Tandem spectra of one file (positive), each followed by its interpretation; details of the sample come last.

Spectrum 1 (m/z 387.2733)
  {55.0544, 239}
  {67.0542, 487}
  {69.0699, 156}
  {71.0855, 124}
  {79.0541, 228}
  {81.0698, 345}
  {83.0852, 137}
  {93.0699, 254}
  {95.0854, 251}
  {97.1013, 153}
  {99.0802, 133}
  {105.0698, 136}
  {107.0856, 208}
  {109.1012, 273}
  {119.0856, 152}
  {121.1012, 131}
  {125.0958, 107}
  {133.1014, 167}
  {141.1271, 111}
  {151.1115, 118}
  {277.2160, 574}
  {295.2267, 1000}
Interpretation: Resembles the [M+H]+ spectrum of MG 18:3 (m/z 353.2686); the precursor differs by +H2O2. (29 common, 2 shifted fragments) Likely C21H38O6, observed as [M+H]+. The formula is firmer than the structure. Retention time: 5.7 min.
Annotated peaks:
55.0544: C4H7+
67.0542: C5H7+
69.0699: C5H9+
79.0541: C6H7+
81.0698: C6H9+
83.0852: C6H11+
93.0699: C7H9+
95.0854: C7H11+
97.1013: C7H13+
99.0802: C6H11O+
105.0698: C8H9+
107.0856: C8H11+
109.1012: C8H13+
119.0856: C9H11+
133.1014: C10H13+
277.2160: C18H29O2+
295.2267: C18H31O3+ (loss of C3H8O3)

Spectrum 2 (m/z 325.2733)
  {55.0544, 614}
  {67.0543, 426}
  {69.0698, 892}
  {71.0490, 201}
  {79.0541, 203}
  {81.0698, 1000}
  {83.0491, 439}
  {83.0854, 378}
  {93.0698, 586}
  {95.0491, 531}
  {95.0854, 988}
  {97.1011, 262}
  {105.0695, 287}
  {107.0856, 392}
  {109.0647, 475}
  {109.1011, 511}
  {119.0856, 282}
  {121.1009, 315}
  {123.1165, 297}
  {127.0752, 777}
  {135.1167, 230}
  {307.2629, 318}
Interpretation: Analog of FA 18:2; mass difference +44.0262, +C2H4O. (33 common, 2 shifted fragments) Likely C20H36O3, observed as [M+H]+. The formula is firmer than the structure. Retention time: 5.2 min.
Annotated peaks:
55.0544: C4H7+
67.0543: C5H7+
69.0698: C5H9+
71.0490: C4H7O+
79.0541: C6H7+
81.0698: C6H9+
83.0491: C5H7O+
83.0854: C6H11+
93.0698: C7H9+
95.0491: C6H7O+
95.0854: C7H11+
97.1011: C7H13+
105.0695: C8H9+
107.0856: C8H11+
109.0647: C7H9O+
109.1011: C8H13+
119.0856: C9H11+
123.1165: C9H15+
127.0752: C7H11O2+
135.1167: C10H15+

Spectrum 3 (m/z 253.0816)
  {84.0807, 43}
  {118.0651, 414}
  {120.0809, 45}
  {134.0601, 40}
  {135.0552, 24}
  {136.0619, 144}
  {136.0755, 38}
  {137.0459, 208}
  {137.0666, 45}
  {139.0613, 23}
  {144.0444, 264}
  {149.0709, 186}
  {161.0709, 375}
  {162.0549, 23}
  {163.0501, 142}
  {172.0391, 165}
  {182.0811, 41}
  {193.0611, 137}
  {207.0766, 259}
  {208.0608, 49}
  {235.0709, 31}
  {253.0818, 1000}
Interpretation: Tentative composition C11H13N2O5+. Retention time: 1.1 min.
Annotated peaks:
84.0807: C5H10N+
118.0651: C8H8N+
120.0809: C8H10N+
134.0601: C8H8NO+
135.0552: C7H7N2O+
136.0755: C8H10NO+
144.0444: C9H6NO+
149.0709: C8H9N2O+
161.0709: C9H9N2O+ (loss of C2H4O4)
162.0549: C9H8NO2+ (loss of C2H5NO3)
163.0501: C8H7N2O2+ (loss of C3H6O3)
172.0391: C10H6NO2+ (loss of CH7NO3)
182.0811: C9H12NO3+ (loss of C2HNO2)
193.0611: C9H9N2O3+ (loss of C2H4O2)
207.0766: C10H11N2O3+ (loss of CH2O2)
208.0608: C10H10NO4+ (loss of CH3NO)
235.0709: C11H11N2O4+ (loss of H2O)
253.0818: precursor

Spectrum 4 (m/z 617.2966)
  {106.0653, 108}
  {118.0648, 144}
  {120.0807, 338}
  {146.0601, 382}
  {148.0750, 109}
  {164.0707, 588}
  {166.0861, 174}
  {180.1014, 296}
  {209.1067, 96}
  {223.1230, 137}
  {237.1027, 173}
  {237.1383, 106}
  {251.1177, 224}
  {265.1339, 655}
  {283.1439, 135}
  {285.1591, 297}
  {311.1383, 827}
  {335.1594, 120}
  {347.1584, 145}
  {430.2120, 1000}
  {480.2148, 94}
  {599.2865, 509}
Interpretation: Ion C34H41N4O7+, likely [M+H]+ of C34H40N4O7; structure open. Retention time: 5.7 min.
Annotated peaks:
106.0653: C7H8N+
118.0648: C8H8N+
120.0807: C8H10N+
146.0601: C9H8NO+
148.0750: C9H10NO+
164.0707: C9H10NO2+
166.0861: C9H12NO2+
180.1014: C10H14NO2+
209.1067: C14H13N2+
223.1230: C15H15N2+
237.1027: C15H13N2O+
237.1383: C16H17N2+
251.1177: C16H15N2O+
265.1339: C17H17N2O+
283.1439: C17H19N2O2+
285.1591: C17H21N2O2+
311.1383: C18H19N2O3+
335.1594: C17H23N2O5+
430.2120: C26H28N3O3+
599.2865: C34H39N4O6+ (loss of H2O)
Ranked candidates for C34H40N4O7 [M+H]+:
C=CC1=C(C)C(Cc2[nH]c(C3c4[nH]c(Cc5[nH]c(C=O)c(C)c5CC)c(C)c4C(O)C3C(=O)O)c(CCC(=O)O)c2C)NC1=O (in silico): 18%
not listed: 82%

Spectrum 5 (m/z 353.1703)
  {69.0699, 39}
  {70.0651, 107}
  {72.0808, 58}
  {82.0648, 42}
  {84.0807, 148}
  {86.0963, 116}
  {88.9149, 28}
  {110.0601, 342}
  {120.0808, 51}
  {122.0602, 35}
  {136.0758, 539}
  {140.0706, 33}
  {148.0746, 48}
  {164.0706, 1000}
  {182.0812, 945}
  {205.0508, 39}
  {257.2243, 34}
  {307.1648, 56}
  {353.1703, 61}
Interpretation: Tentative composition C17H25N2O6+. This ion alone may not settle the call. Retention time: 3.7 min.
Annotated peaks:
70.0651: C4H8N+
72.0808: C4H10N+
82.0648: C5H8N+
84.0807: C5H10N+
86.0963: C5H12N+
110.0601: C6H8NO+
120.0808: C8H10N+
136.0758: C8H10NO+
164.0706: C9H10NO2+
182.0812: C9H12NO3+
307.1648: C16H23N2O4+ (loss of CH2O2)
353.1703: precursor

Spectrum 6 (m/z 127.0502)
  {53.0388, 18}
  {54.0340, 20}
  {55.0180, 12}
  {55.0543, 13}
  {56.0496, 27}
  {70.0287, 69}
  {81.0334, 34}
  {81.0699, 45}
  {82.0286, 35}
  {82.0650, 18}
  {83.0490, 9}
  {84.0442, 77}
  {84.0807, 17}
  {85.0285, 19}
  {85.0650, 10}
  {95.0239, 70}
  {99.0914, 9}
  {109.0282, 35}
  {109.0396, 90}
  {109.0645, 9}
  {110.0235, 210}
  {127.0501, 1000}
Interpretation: Ion formula C5H7N2O2+; adduct and structure open. Class: Diazines. Retention time: 1.3 min.
Annotated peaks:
53.0388: C4H5+ (loss of CH2N2O2)
54.0340: C3H4N+ (loss of C2H3NO2)
55.0180: C3H3O+ (loss of C2H4N2O)
55.0543: C4H7+ (loss of CN2O2)
56.0496: C3H6N+ (loss of C2HNO2)
70.0287: C3H4NO+ (loss of C2H3NO)
82.0286: C4H4NO+ (loss of CH3NO)
84.0442: C4H6NO+ (loss of HNCO)
85.0285: C4H5O2+ (loss of CH2N2)
95.0239: C4H3N2O+ (loss of CH4O)
109.0396: C5H5N2O+ (loss of H2O)
110.0235: C5H4NO2+ (loss of NH3)
127.0501: precursor

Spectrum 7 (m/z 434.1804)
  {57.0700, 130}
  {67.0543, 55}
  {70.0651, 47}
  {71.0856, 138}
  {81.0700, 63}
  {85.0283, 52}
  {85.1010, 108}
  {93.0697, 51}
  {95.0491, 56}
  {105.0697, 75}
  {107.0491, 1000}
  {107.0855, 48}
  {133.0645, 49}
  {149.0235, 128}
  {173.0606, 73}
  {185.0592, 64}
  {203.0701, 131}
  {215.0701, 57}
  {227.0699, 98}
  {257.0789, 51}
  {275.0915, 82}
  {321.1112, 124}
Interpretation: Ion C22H28NO8+, likely [M+NH4]+ of C22H24O8; structure open. Retention time: 4.7 min.
Annotated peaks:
57.0700: C4H9+
67.0543: C5H7+
71.0856: C5H11+
81.0700: C6H9+
85.0283: C4H5O2+
85.1010: C6H13+
93.0697: C7H9+
95.0491: C6H7O+
105.0697: C8H9+
107.0491: C7H7O+
107.0855: C8H11+
133.0645: C9H9O+
149.0235: C8H5O3+
185.0592: C12H9O2+
203.0701: C12H11O3+
215.0701: C13H11O3+
227.0699: C14H11O3+
275.0915: C15H15O5+
321.1112: C20H17O4+

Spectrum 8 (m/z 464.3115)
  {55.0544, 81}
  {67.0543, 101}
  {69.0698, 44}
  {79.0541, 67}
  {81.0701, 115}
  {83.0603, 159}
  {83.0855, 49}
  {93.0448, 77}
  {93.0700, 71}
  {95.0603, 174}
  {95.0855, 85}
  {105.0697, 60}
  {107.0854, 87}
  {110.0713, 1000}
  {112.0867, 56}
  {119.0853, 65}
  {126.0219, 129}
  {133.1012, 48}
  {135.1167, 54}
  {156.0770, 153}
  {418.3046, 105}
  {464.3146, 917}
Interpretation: Unknown. Retention time: 5.3 min.

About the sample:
Organism or sample type: Mus musculus
MS platform: Q Exactive
Sample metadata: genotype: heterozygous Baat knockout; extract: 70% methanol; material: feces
Dataset: BAAT knockout mouse metabolome
